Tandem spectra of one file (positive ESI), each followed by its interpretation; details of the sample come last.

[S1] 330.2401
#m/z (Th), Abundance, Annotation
237.9086, 7, 
217.1557, 16, C10H21N2O3+
185.1291, 13, C9H17N2O2+
157.1337, 43, C8H17N2O+
146.1177, 59, C7H16NO2+
86.0973, 100, C5H12N+
85.1119, 6, 
69.0710, 6, C5H9+
61.8973, 5, 
C16H32N3O4+; most likely C16H31N3O4 as [M+H]+. No structure assigned. Class: Polypeptides. Eluted at 1365 s.

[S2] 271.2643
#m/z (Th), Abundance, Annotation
271.2632, 100, C17H35O2+ (precursor)
163.1481, 2, 
149.1324, 3, C11H17+
139.1121, 4, C9H15O+
135.1169, 6, C10H15+
131.1067, 7, C7H15O2+
125.0963, 5, C8H13O+
121.1015, 4, C9H13+
117.0914, 21, C6H13O2+
115.0755, 2, C6H11O2+
111.1173, 2, C8H15+
111.0809, 6, C7H11O+
109.1015, 5, C8H13+
107.0860, 5, C8H11+
103.0759, 37, C5H11O2+
97.1018, 16, C7H13+
97.0653, 5, C6H9O+
95.0862, 8, C7H11+
89.0606, 8, 
85.1019, 15, C6H13+
83.0864, 18, C6H11+
81.0707, 5, C6H9+
73.0656, 5, C4H9O+
71.0865, 28, C5H11+
69.0708, 21, C5H9+
67.0552, 2, C5H7+
57.0710, 53, C4H9+
55.0553, 11, C4H7+
C17H35O2+; most likely C17H34O2 as [M+H]+. No structure assigned. Class: Fatty Acyls. Eluted at 1363 s.
Structure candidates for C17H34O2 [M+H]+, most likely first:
  38% Methyl hexadecanoate, CCCCCCCCCCCCCCCC(=O)OC
  62% other

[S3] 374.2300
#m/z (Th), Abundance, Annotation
243.9100, 6, 
201.1236, 100, C9H17N2O3+
155.8627, 5, 
146.1177, 37, C7H16NO2+
86.0974, 36, C5H12N+
C17H32N3O6+; most likely C17H31N3O6 as [M+H]+. No structure assigned. Class: Polypeptides. Eluted at 1367 s.

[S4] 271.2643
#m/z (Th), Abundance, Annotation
271.2632, 100, C17H35O2+ (precursor)
149.1329, 5, C11H17+
135.1168, 7, C10H15+
131.1067, 6, C7H15O2+
125.0963, 6, C8H13O+
121.1014, 8, C9H13+
117.0914, 24, C6H13O2+
111.1172, 2, C8H15+
111.0809, 3, C7H11O+
109.1016, 2, C8H13+
107.0860, 5, C8H11+
103.0760, 37, C5H11O2+
101.0600, 2, 
97.1017, 13, C7H13+
97.0653, 8, C6H9O+
95.0861, 8, C7H11+
93.0706, 2, 
89.0603, 7, 
85.1020, 16, C6H13+
83.0864, 18, C6H11+
81.0707, 9, C6H9+
73.0657, 5, C4H9O+
71.0865, 33, C5H11+
71.0499, 3, C4H7O+
69.0709, 21, C5H9+
59.0501, 6, C3H7O+
57.0710, 54, C4H9+
55.0554, 10, C4H7+
C17H35O2+; most likely C17H34O2 as [M+H]+. No structure assigned. Class: Fatty Acyls. Eluted at 1357 s.
Structure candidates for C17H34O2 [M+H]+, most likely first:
  38% Methyl hexadecanoate, CCCCCCCCCCCCCCCC(=O)OC
  62% other

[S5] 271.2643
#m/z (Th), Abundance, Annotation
271.2632, 100, C17H35O2+ (precursor)
145.1228, 2, C8H17O2+
139.1120, 3, C9H15O+
135.1169, 6, C10H15+
131.1068, 6, C7H15O2+
125.0964, 3, C8H13O+
121.1015, 7, C9H13+
117.0915, 25, C6H13O2+
111.1178, 2, C8H15+
111.0810, 5, C7H11O+
109.1017, 2, C8H13+
103.0760, 35, C5H11O2+
97.1018, 14, C7H13+
97.0655, 7, C6H9O+
95.0863, 8, C7H11+
93.0704, 3, C7H9+
89.0604, 5, 
85.1019, 17, C6H13+
83.0864, 22, C6H11+
81.0707, 6, C6H9+
73.0657, 5, C4H9O+
71.0865, 30, C5H11+
71.0501, 5, C4H7O+
69.0709, 23, C5H9+
67.0553, 2, C5H7+
59.0503, 5, C3H7O+
57.0710, 51, C4H9+
55.0554, 12, C4H7+
C17H35O2+; most likely C17H34O2 as [M+H]+. No structure assigned. Class: Fatty Acyls. Eluted at 1360 s.
Structure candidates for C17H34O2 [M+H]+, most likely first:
  38% Methyl hexadecanoate, CCCCCCCCCCCCCCCC(=O)OC
  62% other

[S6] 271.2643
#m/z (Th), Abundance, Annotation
271.2632, 100, C17H35O2+ (precursor)
149.1327, 5, C11H17+
135.1173, 5, C10H15+
131.1068, 7, C7H15O2+
125.0967, 2, 
121.1015, 7, C9H13+
117.0914, 23, C6H13O2+
115.0763, 4, C6H11O2+
111.1173, 2, 
111.0807, 5, C7H11O+
109.1018, 5, C8H13+
107.0859, 2, C8H11+
103.0759, 39, C5H11O2+
97.1018, 12, C7H13+
97.0654, 5, C6H9O+
95.0861, 8, C7H11+
93.0705, 3, C7H9+
89.0605, 7, 
85.1020, 18, C6H13+
83.0863, 22, C6H11+
81.0706, 7, C6H9+
73.0657, 5, C4H9O+
71.0865, 34, C5H11+
69.0709, 21, C5H9+
67.0552, 2, C5H7+
59.0501, 2, 
57.0710, 56, C4H9+
55.0553, 10, C4H7+
C17H35O2+; most likely C17H34O2 as [M+H]+. No structure assigned. Class: Fatty Acyls. Eluted at 1376 s.
Structure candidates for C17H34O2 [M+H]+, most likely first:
  38% Methyl hexadecanoate, CCCCCCCCCCCCCCCC(=O)OC
  62% other

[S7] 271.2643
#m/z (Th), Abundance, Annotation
271.2632, 100, C17H35O2+ (precursor)
139.1116, 5, C9H15O+
135.1170, 6, C10H15+
131.1069, 6, C7H15O2+
125.0964, 7, C8H13O+
121.1015, 7, C9H13+
117.0914, 20, C6H13O2+
115.0757, 2, 
111.0810, 3, C7H11O+
109.1015, 5, C8H13+
107.0860, 2, C8H11+
103.0760, 37, C5H11O2+
97.1018, 14, C7H13+
97.0654, 8, C6H9O+
95.0859, 11, C7H11+
93.0705, 2, C7H9+
89.0604, 6, 
85.1020, 14, C6H13+
83.0864, 19, C6H11+
81.0707, 8, C6H9+
73.0658, 6, C4H9O+
71.0865, 30, C5H11+
71.0501, 2, 
69.0708, 22, C5H9+
67.0551, 3, C5H7+
59.0501, 2, 
57.0710, 55, C4H9+
55.0553, 10, C4H7+
C17H35O2+; most likely C17H34O2 as [M+H]+. No structure assigned. Class: Fatty Acyls. Eluted at 1356 s.
Structure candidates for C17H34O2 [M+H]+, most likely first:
  38% Methyl hexadecanoate, CCCCCCCCCCCCCCCC(=O)OC
  62% other

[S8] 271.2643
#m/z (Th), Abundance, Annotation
271.2631, 100, C17H35O2+ (precursor)
149.1328, 2, C11H17+
139.1119, 3, C9H15O+
135.1169, 7, C10H15+
131.1071, 5, C7H15O2+
125.0961, 4, C8H13O+
121.1012, 5, C9H13+
117.0915, 20, C6H13O2+
111.1172, 2, C8H15+
111.0809, 5, C7H11O+
109.1019, 2, C8H13+
107.0863, 4, C8H11+
103.0759, 37, C5H11O2+
97.1020, 13, C7H13+
97.0652, 6, C6H9O+
95.0863, 8, C7H11+
89.0605, 5, 
85.1020, 17, C6H13+
83.0864, 20, C6H11+
81.0708, 8, C6H9+
73.0657, 6, C4H9O+
71.0865, 25, C5H11+
71.0501, 2, C4H7O+
69.0708, 19, C5H9+
67.0551, 2, C5H7+
59.0501, 2, C3H7O+
57.0710, 50, C4H9+
55.0554, 10, C4H7+
C17H35O2+; most likely C17H34O2 as [M+H]+. No structure assigned. Class: Fatty Acyls. Eluted at 1373 s.
Structure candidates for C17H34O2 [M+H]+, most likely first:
  38% Methyl hexadecanoate, CCCCCCCCCCCCCCCC(=O)OC
  62% other

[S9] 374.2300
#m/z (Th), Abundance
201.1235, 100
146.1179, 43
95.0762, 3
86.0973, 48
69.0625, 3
Not annotated. Eluted at 1371 s.

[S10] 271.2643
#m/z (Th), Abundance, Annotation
271.2632, 100, C17H35O2+ (precursor)
153.1278, 2, 
135.1169, 6, C10H15+
131.1068, 5, C7H15O2+
121.1015, 5, C9H13+
117.0913, 18, C6H13O2+
115.0755, 4, C6H11O2+
111.1172, 4, C8H15+
109.1016, 5, C8H13+
107.0859, 3, C8H11+
103.0760, 39, C5H11O2+
101.0601, 2, C5H9O2+
97.1018, 13, C7H13+
97.0653, 2, C6H9O+
95.0863, 9, C7H11+
93.0705, 2, C7H9+
89.0605, 4, 
85.1020, 14, C6H13+
83.0863, 16, C6H11+
81.0707, 8, C6H9+
73.0656, 6, C4H9O+
71.0865, 26, C5H11+
71.0498, 4, C4H7O+
69.0709, 20, C5H9+
67.0552, 2, C5H7+
59.0501, 2, C3H7O+
57.0710, 49, C4H9+
55.0553, 7, C4H7+
C17H35O2+; most likely C17H34O2 as [M+H]+. No structure assigned. Class: Fatty Acyls. Eluted at 1351 s.
Structure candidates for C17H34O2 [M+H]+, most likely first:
  38% Methyl hexadecanoate, CCCCCCCCCCCCCCCC(=O)OC
  62% other

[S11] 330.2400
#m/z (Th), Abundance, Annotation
294.3334, 9, 
217.1547, 14, 
208.8474, 7, 
199.1033, 7, 
190.8188, 7, 
157.1339, 46, C8H17N2O+
146.1180, 57, C7H16NO2+
101.0780, 7, 
86.0972, 100, C5H12N+
75.9331, 6, 
75.0248, 6, 
C16H32N3O4+; most likely C16H31N3O4 as [M+H]+. No structure assigned. Class: Polypeptides. Eluted at 1379 s.

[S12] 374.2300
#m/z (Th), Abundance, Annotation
208.1994, 4, 
201.1236, 100, C9H17N2O3+
146.1179, 34, C7H16NO2+
86.0972, 40, C5H12N+
53.9644, 3, 
C17H32N3O6+; most likely C17H31N3O6 as [M+H]+. No structure assigned. Class: Polypeptides. Eluted at 1373 s.

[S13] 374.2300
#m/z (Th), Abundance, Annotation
201.1236, 100, C9H17N2O3+
146.1178, 45, C7H16NO2+
141.1025, 7, C7H13N2O+
86.0973, 42, C5H12N+
C17H32N3O6+; most likely C17H31N3O6 as [M+H]+. No structure assigned. Class: Polypeptides. Eluted at 1368 s.

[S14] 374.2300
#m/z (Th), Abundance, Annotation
362.1305, 7, 
269.1917, 7, 
214.1377, 7, 
201.1237, 100, C9H17N2O3+
146.1176, 33, C7H16NO2+
86.0971, 64, C5H12N+
C17H32N3O6+; most likely C17H31N3O6 as [M+H]+. No structure assigned. Class: Polypeptides. Eluted at 1365 s.

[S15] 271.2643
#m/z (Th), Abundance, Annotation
271.2632, 100, C17H35O2+ (precursor)
149.1328, 5, C11H17+
145.1226, 2, C8H17O2+
139.1122, 2, C9H15O+
135.1171, 7, C10H15+
131.1070, 9, C7H15O2+
125.0964, 6, C8H13O+
121.1012, 5, C9H13+
117.0914, 24, C6H13O2+
115.0756, 3, C6H11O2+
111.1170, 3, C8H15+
111.0808, 5, C7H11O+
109.1019, 5, C8H13+
103.0759, 37, C5H11O2+
97.1020, 15, C7H13+
97.0653, 6, C6H9O+
95.0861, 8, C7H11+
89.0605, 5, 
85.1021, 15, C6H13+
83.0864, 19, C6H11+
81.0706, 9, C6H9+
73.0657, 5, C4H9O+
71.0865, 30, C5H11+
71.0500, 5, C4H7O+
69.0708, 21, C5H9+
59.0502, 2, C3H7O+
57.0710, 53, C4H9+
55.0554, 9, C4H7+
C17H35O2+; most likely C17H34O2 as [M+H]+. No structure assigned. Class: Fatty Acyls. Eluted at 1353 s.
Structure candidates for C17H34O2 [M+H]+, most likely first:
  38% Methyl hexadecanoate, CCCCCCCCCCCCCCCC(=O)OC
  62% other

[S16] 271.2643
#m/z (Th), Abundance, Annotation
271.2631, 100, C17H35O2+ (precursor)
149.1322, 2, 
135.1168, 5, C10H15+
131.1067, 5, C7H15O2+
125.0963, 6, C8H13O+
121.1016, 7, C9H13+
117.0915, 22, C6H13O2+
111.1174, 2, C8H15+
111.0810, 6, C7H11O+
109.1016, 4, C8H13+
107.0860, 2, C8H11+
103.0759, 36, C5H11O2+
97.1018, 14, C7H13+
97.0653, 6, C6H9O+
95.0861, 6, C7H11+
93.0709, 2, C7H9+
89.0604, 5, 
85.1020, 16, C6H13+
83.0864, 16, C6H11+
81.0707, 7, C6H9+
73.0656, 6, C4H9O+
71.0865, 29, C5H11+
71.0499, 2, C4H7O+
69.0709, 19, C5H9+
67.0552, 2, C5H7+
59.0501, 3, C3H7O+
57.0710, 44, C4H9+
55.0553, 10, C4H7+
Composition C17H35O2+; not identified further. Class: Fatty Acyls. Eluted at 1354 s.

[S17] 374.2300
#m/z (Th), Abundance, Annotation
201.1237, 100, C9H17N2O3+
176.8745, 4, 
146.1177, 37, C7H16NO2+
86.0972, 47, C5H12N+
55.9919, 3, 
C17H32N3O6+; most likely C17H31N3O6 as [M+H]+. No structure assigned. Class: Polypeptides. Eluted at 1370 s.

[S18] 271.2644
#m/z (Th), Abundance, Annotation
271.2634, 100, C17H35O2+ (precursor)
149.1328, 6, C11H17+
139.1121, 2, 
135.1172, 5, C10H15+
131.1070, 7, C7H15O2+
125.0965, 5, C8H13O+
121.1016, 6, C9H13+
117.0913, 22, C6H13O2+
111.1171, 3, C8H15+
111.0810, 6, C7H11O+
109.1016, 5, C8H13+
107.0865, 5, C8H11+
103.0760, 36, C5H11O2+
97.1017, 13, C7H13+
97.0656, 7, C6H9O+
95.0862, 8, C7H11+
89.0602, 7, 
85.1020, 17, C6H13+
83.0864, 18, C6H11+
81.0707, 8, C6H9+
73.0656, 5, C4H9O+
71.0865, 33, C5H11+
71.0499, 3, C4H7O+
69.0709, 20, C5H9+
67.0552, 6, C5H7+
59.0502, 3, C3H7O+
57.0710, 49, C4H9+
55.0553, 13, C4H7+
C17H35O2+; most likely C17H34O2 as [M+H]+. No structure assigned. Class: Fatty Acyls. Eluted at 1350 s.
Structure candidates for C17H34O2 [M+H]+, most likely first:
  38% Methyl hexadecanoate, CCCCCCCCCCCCCCCC(=O)OC
  62% other

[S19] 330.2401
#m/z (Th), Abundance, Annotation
228.1321, 7, 
217.1550, 14, C10H21N2O3+
157.1338, 52, C8H17N2O+
146.1178, 61, C7H16NO2+
86.0972, 100, C5H12N+
66.9250, 6, 
51.9880, 5, 
C16H32N3O4+; most likely C16H31N3O4 as [M+H]+. No structure assigned. Class: Polypeptides. Eluted at 1371 s.

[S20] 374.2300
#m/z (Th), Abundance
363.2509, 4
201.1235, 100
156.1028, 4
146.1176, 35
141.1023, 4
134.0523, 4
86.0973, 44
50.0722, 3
Not annotated. Eluted at 1374 s.

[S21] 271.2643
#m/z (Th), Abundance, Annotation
271.2633, 100, C17H35O2+ (precursor)
149.1326, 3, C11H17+
139.1121, 2, C9H15O+
135.1171, 7, C10H15+
131.1069, 6, C7H15O2+
125.0965, 2, C8H13O+
121.1017, 5, C9H13+
117.0915, 20, C6H13O2+
115.0759, 2, 
111.0811, 5, C7H11O+
109.1019, 4, C8H13+
107.0860, 2, C8H11+
103.0760, 37, C5H11O2+
101.0604, 2, C5H9O2+
97.1019, 13, C7H13+
97.0655, 7, C6H9O+
95.0861, 8, C7H11+
89.0604, 5, 
85.1020, 14, C6H13+
83.0864, 18, C6H11+
81.0707, 7, C6H9+
73.0657, 2, C4H9O+
71.0865, 29, C5H11+
69.0708, 22, C5H9+
67.0552, 2, C5H7+
59.0502, 4, C3H7O+
57.0710, 49, C4H9+
55.0554, 9, C4H7+
C17H35O2+; most likely C17H34O2 as [M+H]+. No structure assigned. Class: Fatty Acyls. Eluted at 1374 s.
Structure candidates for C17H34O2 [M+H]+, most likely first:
  38% Methyl hexadecanoate, CCCCCCCCCCCCCCCC(=O)OC
  62% other

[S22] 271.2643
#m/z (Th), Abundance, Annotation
271.2632, 100, C17H35O2+ (precursor)
139.1120, 2, C9H15O+
135.1172, 6, C10H15+
131.1068, 2, C7H15O2+
125.0967, 5, C8H13O+
121.1014, 5, C9H13+
117.0915, 20, C6H13O2+
115.0758, 2, C6H11O2+
111.0810, 5, C7H11O+
109.1015, 3, C8H13+
107.0862, 5, C8H11+
103.0759, 35, C5H11O2+
97.1018, 12, C7H13+
97.0654, 7, C6H9O+
95.0860, 7, C7H11+
93.0704, 3, C7H9+
89.0605, 6, 
85.1020, 16, C6H13+
83.0864, 18, C6H11+
81.0707, 10, C6H9+
73.0657, 7, C4H9O+
71.0865, 29, C5H11+
71.0499, 2, 
69.0708, 20, C5H9+
67.0551, 4, C5H7+
59.0501, 2, C3H7O+
57.0710, 54, C4H9+
55.0553, 12, C4H7+
C17H35O2+; most likely C17H34O2 as [M+H]+. No structure assigned. Class: Fatty Acyls. Eluted at 1370 s.
Structure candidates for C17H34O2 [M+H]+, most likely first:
  38% Methyl hexadecanoate, CCCCCCCCCCCCCCCC(=O)OC
  62% other

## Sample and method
Organism: Streptomyces coelicolor
MS platform: Diones UltiMate 3000
Preparation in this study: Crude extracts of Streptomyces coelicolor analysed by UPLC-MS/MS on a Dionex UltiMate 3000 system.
Data set: Streptomyces data August 2019
MassIVE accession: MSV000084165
